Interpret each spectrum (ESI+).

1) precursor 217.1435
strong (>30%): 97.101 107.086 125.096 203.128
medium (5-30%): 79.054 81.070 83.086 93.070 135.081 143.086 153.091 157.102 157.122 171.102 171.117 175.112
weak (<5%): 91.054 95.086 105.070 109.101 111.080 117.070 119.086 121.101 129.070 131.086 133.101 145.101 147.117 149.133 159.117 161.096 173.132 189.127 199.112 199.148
Ion C11H21O4+, likely [M+H]+ of C11H20O4; structure open. Likely class: Fatty Acyls. Estimated probability 0.98. RT 556 s.
Ranked candidates for C11H20O4 [M+H]+: Dimethyl azelate, COC(=O)CCCCCCCC(=O)OC: 0.57; 10-Methoxy-10-oxodecanoic acid, COC(=O)CCCCCCCCC(=O)O: 0.04; none of these: 0.39
Peak assignments: 203.128 C10H19O4+ loss of CH2; 171.102 C9H15O3+ loss of C2H6O; 157.122 C9H17O2+ loss of C2H4O2; 153.091 C9H13O2+ loss of C2H8O2; 135.081 C9H11O+ loss of C2H10O3; 125.096 C8H13O+ loss of C3H8O3; 107.086 C8H11+; 97.101 C7H13+; 93.070 C7H9+; 83.086 C6H11+; 81.070 C6H9+; 79.054 C6H7+

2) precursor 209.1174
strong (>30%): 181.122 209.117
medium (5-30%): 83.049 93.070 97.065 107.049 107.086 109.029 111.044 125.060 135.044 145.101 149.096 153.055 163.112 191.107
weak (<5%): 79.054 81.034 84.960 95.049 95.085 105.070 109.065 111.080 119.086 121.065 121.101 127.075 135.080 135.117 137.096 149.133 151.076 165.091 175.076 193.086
Composition C12H17O3+; not identified further. Estimated probability 1.00. RT 554 s.
Peak assignments: 209.117 precursor; 193.086 C11H13O3+ loss of CH4; 191.107 C12H15O2+ loss of H2O; 181.122 C11H17O2+ loss of CO; 175.076 C11H11O2+ loss of CH6O; 165.091 C10H13O2+ loss of C2H4O; 163.112 C11H15O+ loss of CH2O2; 153.055 C8H9O3+ loss of C4H8; 151.076 C9H11O2+ loss of C3H6O; 149.096 C10H13O+ loss of C2H4O2; 145.101 C11H13+ loss of CH2O2 + H2O; 137.096 C9H13O+ loss of C3H4O2; 135.117 C10H15+ loss of C2H2O3; 135.080 C9H11O+ loss of C3H6O2; 135.044 C8H7O2+ loss of C4H10O; 127.075 C7H11O2+ loss of C5H6O; 125.060 C7H9O2+ loss of C5H8O; 121.101 C9H13+ loss of C3H4O3; 121.065 C8H9O+ loss of C4H8O2; 119.086 C9H11+ loss of C3H6O3; 111.080 C7H11O+ loss of C5H6O2; 111.044 C6H7O2+ loss of C6H10O; 109.065 C7H9O+; 109.029 C6H5O2+; 107.086 C8H11+; 107.049 C7H7O+; 105.070 C8H9+; 97.065 C6H9O+; 95.085 C7H11+; 95.049 C6H7O+; 93.070 C7H9+; 83.049 C5H7O+; 81.034 C5H5O+; 79.054 C6H7+

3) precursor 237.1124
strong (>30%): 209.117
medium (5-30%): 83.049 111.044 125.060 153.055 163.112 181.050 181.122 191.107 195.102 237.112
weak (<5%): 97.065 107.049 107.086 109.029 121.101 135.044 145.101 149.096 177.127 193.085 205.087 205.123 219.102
Composition C13H17O4+; not identified further. Estimated probability 0.99. RT 554 s.
Peak assignments: 237.112 precursor; 209.117 C12H17O3+ loss of CO; 195.102 C11H15O3+ loss of C2H2O; 191.107 C12H15O2+ loss of CH2O2; 181.122 C11H17O2+ loss of C2O2; 181.050 C9H9O4+ loss of C4H8; 163.112 C11H15O+ loss of C2H2O3; 153.055 C8H9O3+ loss of C5H8O; 125.060 C7H9O2+; 111.044 C6H7O2+; 83.049 C5H7O+

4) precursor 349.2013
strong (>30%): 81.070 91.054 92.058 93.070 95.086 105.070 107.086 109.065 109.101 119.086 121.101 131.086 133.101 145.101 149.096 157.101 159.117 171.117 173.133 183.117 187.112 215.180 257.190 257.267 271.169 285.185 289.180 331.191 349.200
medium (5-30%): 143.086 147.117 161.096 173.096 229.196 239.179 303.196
Composition C20H29O5+; not identified further. Estimated probability 1.00. RT 552 s.
Peak assignments: 349.200 precursor; 331.191 C20H27O4+ loss of H2O; 303.196 C19H27O3+ loss of CH2O2; 289.180 C18H25O3+ loss of C2H4O2; 285.185 C19H25O2+ loss of CH2O2 + H2O; 271.169 C18H23O2+ loss of C2H6O3; 257.190 C18H25O+ loss of C2H4O4; 239.179 C18H23+; 229.196 C17H25+; 215.180 C16H23+; 187.112 C13H15O+; 183.117 C14H15+; 173.133 C13H17+; 173.096 C12H13O+; 171.117 C13H15+; 161.096 C11H13O+; 159.117 C12H15+; 157.101 C12H13+; 149.096 C10H13O+; 147.117 C11H15+; 145.101 C11H13+; 143.086 C11H11+; 133.101 C10H13+; 131.086 C10H11+; 121.101 C9H13+; 119.086 C9H11+; 109.101 C8H13+; 109.065 C7H9O+; 107.086 C8H11+; 105.070 C8H9+; 95.086 C7H11+; 93.070 C7H9+; 91.054 C7H7+; 81.070 C6H9+

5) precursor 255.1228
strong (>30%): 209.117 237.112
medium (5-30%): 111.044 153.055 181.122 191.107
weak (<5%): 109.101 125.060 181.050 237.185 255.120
Composition C13H19O5+; not identified further. Estimated probability 1.00. RT 554 s.
Peak assignments: 255.120 precursor; 237.112 C13H17O4+ loss of H2O; 209.117 C12H17O3+ loss of CH2O2; 191.107 C12H15O2+ loss of CH2O2 + H2O; 181.122 C11H17O2+ loss of C2H2O3; 181.050 C9H9O4+ loss of C4H10O; 153.055 C8H9O3+; 111.044 C6H7O2+

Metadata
Source given for the study: environmental samples
Mass spectrometer: Q Exactive
Material: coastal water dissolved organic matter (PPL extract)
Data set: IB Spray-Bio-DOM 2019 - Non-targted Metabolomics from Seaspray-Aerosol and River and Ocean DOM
